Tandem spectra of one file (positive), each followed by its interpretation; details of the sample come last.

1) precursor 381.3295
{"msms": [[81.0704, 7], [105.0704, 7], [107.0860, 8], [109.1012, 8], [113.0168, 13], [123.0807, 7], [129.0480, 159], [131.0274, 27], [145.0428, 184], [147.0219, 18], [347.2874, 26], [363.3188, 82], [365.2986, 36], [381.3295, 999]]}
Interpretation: Unassigned. Eluted at 9.9 min.

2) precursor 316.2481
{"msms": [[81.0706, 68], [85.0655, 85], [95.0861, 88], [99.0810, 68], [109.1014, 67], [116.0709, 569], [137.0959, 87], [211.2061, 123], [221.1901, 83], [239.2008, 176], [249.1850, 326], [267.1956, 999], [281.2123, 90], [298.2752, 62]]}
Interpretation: Ion formula C17H34NO4+; adduct and structure open. Estimated probability 1.00. Eluted at 10.1 min.
Peaks:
281.2123 = C17H29O3+
267.1956 = C16H27O3+
249.1850 = C16H25O2+
239.2008 = C15H27O2+
221.1901 = C15H25O+
211.2061 = C14H27O+
137.0959 = C9H13O+
109.1014 = C8H13+
99.0810 = C6H11O+
95.0861 = C7H11+
85.0655 = C5H9O+
81.0706 = C6H9+

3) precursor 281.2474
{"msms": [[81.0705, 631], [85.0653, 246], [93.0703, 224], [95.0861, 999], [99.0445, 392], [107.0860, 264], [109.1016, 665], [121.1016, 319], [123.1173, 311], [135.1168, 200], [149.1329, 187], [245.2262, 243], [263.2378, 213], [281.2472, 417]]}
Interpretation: Ion formula C18H33O2+; adduct and structure open. Estimated probability 1.00. Eluted at 9.8 min.
Peaks:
281.2472 = C18H33O2+ (precursor)
263.2378 = C18H31O+
245.2262 = C18H29+
149.1329 = C11H17+
135.1168 = C10H15+
123.1173 = C9H15+
121.1016 = C9H13+
109.1016 = C8H13+
107.0860 = C8H11+
99.0445 = C5H7O2+
95.0861 = C7H11+
93.0703 = C7H9+
85.0653 = C5H9O+
81.0705 = C6H9+

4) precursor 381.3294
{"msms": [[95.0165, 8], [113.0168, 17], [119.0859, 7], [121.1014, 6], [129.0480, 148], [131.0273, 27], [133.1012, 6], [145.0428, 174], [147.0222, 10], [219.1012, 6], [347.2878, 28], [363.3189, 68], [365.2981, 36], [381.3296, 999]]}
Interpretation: Unknown. Eluted at 10.0 min.

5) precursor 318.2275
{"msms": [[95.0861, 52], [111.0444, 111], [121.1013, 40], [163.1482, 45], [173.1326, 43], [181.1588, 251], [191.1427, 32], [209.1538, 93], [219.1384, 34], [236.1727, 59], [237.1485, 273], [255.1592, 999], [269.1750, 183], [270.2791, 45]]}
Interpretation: Likely formula C16H28O5 ([M+NH4]+, ion C16H32NO5+). Estimated probability 0.98. Eluted at 9.9 min.
Peaks:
269.1750 = C15H25O4+
255.1592 = C14H23O4+
237.1485 = C14H21O3+
209.1538 = C13H21O2+
181.1588 = C12H21O+
173.1326 = C13H17+
163.1482 = C12H19+
121.1013 = C9H13+
111.0444 = C6H7O2+
95.0861 = C7H11+

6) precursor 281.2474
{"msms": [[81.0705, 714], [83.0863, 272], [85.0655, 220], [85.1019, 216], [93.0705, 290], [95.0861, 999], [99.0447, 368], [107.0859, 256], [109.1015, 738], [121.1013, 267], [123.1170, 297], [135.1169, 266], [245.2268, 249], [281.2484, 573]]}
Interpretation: Ion formula C18H33O2+; adduct and structure open. Estimated probability 1.00. Eluted at 9.7 min.
Peaks:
281.2484 = C18H33O2+ (precursor)
245.2268 = C18H29+
135.1169 = C10H15+
123.1170 = C9H15+
121.1013 = C9H13+
109.1015 = C8H13+
107.0859 = C8H11+
99.0447 = C5H7O2+
95.0861 = C7H11+
93.0705 = C7H9+
85.1019 = C6H13+
85.0655 = C5H9O+
83.0863 = C6H11+
81.0705 = C6H9+

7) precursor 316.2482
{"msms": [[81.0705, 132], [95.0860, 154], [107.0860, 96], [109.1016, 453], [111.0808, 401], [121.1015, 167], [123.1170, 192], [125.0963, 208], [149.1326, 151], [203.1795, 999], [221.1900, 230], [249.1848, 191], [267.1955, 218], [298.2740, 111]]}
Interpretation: Ion formula C17H34NO4+; adduct and structure open. Estimated probability 1.00. Eluted at 9.7 min.
Peaks:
267.1955 = C16H27O3+
249.1848 = C16H25O2+
221.1900 = C15H25O+
203.1795 = C15H23+
149.1326 = C11H17+
125.0963 = C8H13O+
123.1170 = C9H15+
121.1015 = C9H13+
111.0808 = C7H11O+
109.1016 = C8H13+
107.0860 = C8H11+
95.0860 = C7H11+
81.0705 = C6H9+

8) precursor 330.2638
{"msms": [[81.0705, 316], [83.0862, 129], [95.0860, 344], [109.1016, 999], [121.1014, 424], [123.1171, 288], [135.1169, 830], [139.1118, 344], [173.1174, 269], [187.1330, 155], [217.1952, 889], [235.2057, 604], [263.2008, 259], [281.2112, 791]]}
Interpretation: Likely formula C18H32O4 ([M+NH4]+, ion C18H36NO4+). Estimated probability 0.99. Eluted at 9.9 min.
Peaks:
281.2112 = C17H29O3+
263.2008 = C17H27O2+
235.2057 = C16H27O+
217.1952 = C16H25+
187.1330 = C10H19O3+
173.1174 = C9H17O3+
139.1118 = C9H15O+
135.1169 = C10H15+
123.1171 = C9H15+
121.1014 = C9H13+
109.1016 = C8H13+
95.0860 = C7H11+
83.0862 = C6H11+
81.0705 = C6H9+

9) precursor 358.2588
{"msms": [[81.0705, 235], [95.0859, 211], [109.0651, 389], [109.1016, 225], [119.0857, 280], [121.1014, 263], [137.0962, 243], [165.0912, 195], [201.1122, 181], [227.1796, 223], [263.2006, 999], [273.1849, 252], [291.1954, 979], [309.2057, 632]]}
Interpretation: Ion formula C19H36NO5+; adduct and structure open. Estimated probability 1.00. Eluted at 9.7 min.
Peaks:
309.2057 = C18H29O4+
291.1954 = C18H27O3+
273.1849 = C18H25O2+
263.2006 = C17H27O2+
227.1796 = C17H23+
201.1122 = C10H17O4+
165.0912 = C10H13O2+
137.0962 = C9H13O+
121.1014 = C9H13+
119.0857 = C9H11+
109.1016 = C8H13+
109.0651 = C7H9O+
95.0859 = C7H11+
81.0705 = C6H9+

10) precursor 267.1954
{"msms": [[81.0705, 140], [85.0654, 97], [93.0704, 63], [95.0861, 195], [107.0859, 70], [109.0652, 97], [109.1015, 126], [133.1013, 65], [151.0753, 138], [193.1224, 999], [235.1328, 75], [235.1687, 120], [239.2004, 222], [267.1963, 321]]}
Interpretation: Ion formula C16H27O3+; adduct and structure open. Estimated probability 1.00. Eluted at 9.9 min.
Peaks:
267.1963 = C16H27O3+ (precursor)
239.2004 = C15H27O2+
193.1224 = C12H17O2+
151.0753 = C9H11O2+
133.1013 = C10H13+
109.1015 = C8H13+
109.0652 = C7H9O+
107.0859 = C8H11+
95.0861 = C7H11+
93.0704 = C7H9+
85.0654 = C5H9O+
81.0705 = C6H9+

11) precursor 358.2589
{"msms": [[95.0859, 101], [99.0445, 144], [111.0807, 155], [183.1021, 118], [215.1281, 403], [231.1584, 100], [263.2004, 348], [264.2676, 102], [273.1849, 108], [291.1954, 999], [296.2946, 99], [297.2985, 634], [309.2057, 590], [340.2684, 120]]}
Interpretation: Likely formula C19H32O5 ([M+NH4]+, ion C19H36NO5+). Estimated probability 0.96. Eluted at 10.0 min.
Peaks:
291.1954 = C18H27O3+
273.1849 = C18H25O2+
263.2004 = C17H27O2+
215.1281 = C11H19O4+
183.1021 = C10H15O3+
111.0807 = C7H11O+
99.0445 = C5H7O2+
95.0859 = C7H11+

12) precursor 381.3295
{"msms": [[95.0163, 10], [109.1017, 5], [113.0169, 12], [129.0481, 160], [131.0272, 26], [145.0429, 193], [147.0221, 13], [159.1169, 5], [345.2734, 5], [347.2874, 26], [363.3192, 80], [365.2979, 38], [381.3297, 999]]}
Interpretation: Unassigned. Eluted at 10.1 min.

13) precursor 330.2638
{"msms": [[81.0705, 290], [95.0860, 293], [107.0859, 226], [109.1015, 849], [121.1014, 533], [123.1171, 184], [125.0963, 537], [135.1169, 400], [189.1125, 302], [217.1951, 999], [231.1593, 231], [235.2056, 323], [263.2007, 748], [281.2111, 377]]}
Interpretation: Ion formula C18H36NO4+; adduct and structure open. Estimated probability 1.00. Eluted at 10.0 min.
Peaks:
281.2111 = C17H29O3+
263.2007 = C17H27O2+
235.2056 = C16H27O+
231.1593 = C12H23O4+
217.1951 = C16H25+
189.1125 = C9H17O4+
135.1169 = C10H15+
125.0963 = C8H13O+
123.1171 = C9H15+
121.1014 = C9H13+
109.1015 = C8H13+
107.0859 = C8H11+
95.0860 = C7H11+
81.0705 = C6H9+

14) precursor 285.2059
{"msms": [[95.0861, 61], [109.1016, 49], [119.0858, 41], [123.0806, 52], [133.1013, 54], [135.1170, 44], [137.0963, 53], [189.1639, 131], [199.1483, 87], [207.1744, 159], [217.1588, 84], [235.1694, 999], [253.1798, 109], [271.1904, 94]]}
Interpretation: Likely formula C16H28O4 ([M+H]+, ion C16H29O4+). Estimated probability 0.88. Eluted at 9.9 min.
Peaks:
271.1904 = C15H27O4+
253.1798 = C15H25O3+
235.1694 = C15H23O2+
217.1588 = C15H21O+
207.1744 = C14H23O+
199.1483 = C15H19+
189.1639 = C14H21+
137.0963 = C9H13O+
135.1170 = C10H15+
133.1013 = C10H13+
123.0806 = C8H11O+
119.0858 = C9H11+
109.1016 = C8H13+
95.0861 = C7H11+

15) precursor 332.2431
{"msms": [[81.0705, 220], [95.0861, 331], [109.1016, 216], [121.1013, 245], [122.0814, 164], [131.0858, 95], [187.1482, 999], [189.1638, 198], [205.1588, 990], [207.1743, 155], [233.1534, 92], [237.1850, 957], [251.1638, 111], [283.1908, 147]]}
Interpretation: Likely formula C17H30O5 ([M+NH4]+, ion C17H34NO5+). Estimated probability 0.99. Eluted at 9.9 min.
Peaks:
283.1908 = C16H27O4+
237.1850 = C15H25O2+
233.1534 = C15H21O2+
207.1743 = C14H23O+
205.1588 = C14H21O+
189.1638 = C14H21+
187.1482 = C14H19+
131.0858 = C10H11+
121.1013 = C9H13+
109.1016 = C8H13+
95.0861 = C7H11+
81.0705 = C6H9+

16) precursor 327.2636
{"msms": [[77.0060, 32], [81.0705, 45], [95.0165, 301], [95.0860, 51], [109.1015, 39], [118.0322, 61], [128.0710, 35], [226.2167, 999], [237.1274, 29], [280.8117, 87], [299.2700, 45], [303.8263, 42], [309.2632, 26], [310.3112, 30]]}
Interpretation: Unassigned. Eluted at 9.9 min.

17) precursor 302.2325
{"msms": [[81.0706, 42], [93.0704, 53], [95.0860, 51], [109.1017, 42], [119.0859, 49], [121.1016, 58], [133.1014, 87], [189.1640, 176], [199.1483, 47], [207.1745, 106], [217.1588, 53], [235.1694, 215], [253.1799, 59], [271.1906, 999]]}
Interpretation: Ion formula C16H32NO4+; adduct and structure open. Estimated probability 1.00. Eluted at 10.1 min.
Peaks:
271.1906 = C15H27O4+
253.1799 = C15H25O3+
235.1694 = C15H23O2+
217.1588 = C15H21O+
207.1745 = C14H23O+
199.1483 = C15H19+
189.1640 = C14H21+
133.1014 = C10H13+
121.1016 = C9H13+
119.0859 = C9H11+
109.1017 = C8H13+
95.0860 = C7H11+
93.0704 = C7H9+
81.0706 = C6H9+

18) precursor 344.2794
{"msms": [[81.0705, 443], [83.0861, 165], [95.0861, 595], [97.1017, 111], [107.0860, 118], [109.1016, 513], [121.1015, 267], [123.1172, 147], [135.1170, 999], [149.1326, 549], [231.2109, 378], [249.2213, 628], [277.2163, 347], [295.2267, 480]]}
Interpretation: Likely formula C19H34O4 ([M+NH4]+, ion C19H38NO4+). Estimated probability 0.98. Eluted at 10.2 min.
Peaks:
295.2267 = C18H31O3+
277.2163 = C18H29O2+
249.2213 = C17H29O+
231.2109 = C17H27+
149.1326 = C11H17+
135.1170 = C10H15+
123.1172 = C9H15+
121.1015 = C9H13+
109.1016 = C8H13+
107.0860 = C8H11+
97.1017 = C7H13+
95.0861 = C7H11+
83.0861 = C6H11+
81.0705 = C6H9+

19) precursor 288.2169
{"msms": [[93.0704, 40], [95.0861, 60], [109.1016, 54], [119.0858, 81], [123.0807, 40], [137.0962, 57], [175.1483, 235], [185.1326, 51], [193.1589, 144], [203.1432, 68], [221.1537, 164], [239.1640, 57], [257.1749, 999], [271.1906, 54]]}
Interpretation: Ion formula C15H30NO4+; adduct and structure open. Estimated probability 1.00. Eluted at 9.8 min.
Peaks:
271.1906 = C15H27O4+
257.1749 = C14H25O4+
239.1640 = C14H23O3+
221.1537 = C14H21O2+
203.1432 = C14H19O+
193.1589 = C13H21O+
185.1326 = C14H17+
175.1483 = C13H19+
137.0962 = C9H13O+
123.0807 = C8H11O+
119.0858 = C9H11+
109.1016 = C8H13+
95.0861 = C7H11+

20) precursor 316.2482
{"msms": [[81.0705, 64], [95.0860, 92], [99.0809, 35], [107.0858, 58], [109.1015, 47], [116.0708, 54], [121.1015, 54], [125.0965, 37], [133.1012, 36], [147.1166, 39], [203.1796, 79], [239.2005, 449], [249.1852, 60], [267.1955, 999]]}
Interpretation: Ion formula C17H34NO4+; adduct and structure open. Estimated probability 1.00. Eluted at 9.9 min.
Peaks:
267.1955 = C16H27O3+
249.1852 = C16H25O2+
239.2005 = C15H27O2+
203.1796 = C15H23+
121.1015 = C9H13+
109.1015 = C8H13+
107.0858 = C8H11+
95.0860 = C7H11+
81.0705 = C6H9+

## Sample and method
Mass spectrometer: Q Exactive
Study design: Marine dissolved organic matter from surface seawater at a pier was analysed by two-dimensional LC-MS/MS. Fractions from the first-dimension separation and pooled samples were measured, with blanks for background.
Run details: run type: pooled QC; method: basic mobile phase
Study: 2D-DOM I
Repository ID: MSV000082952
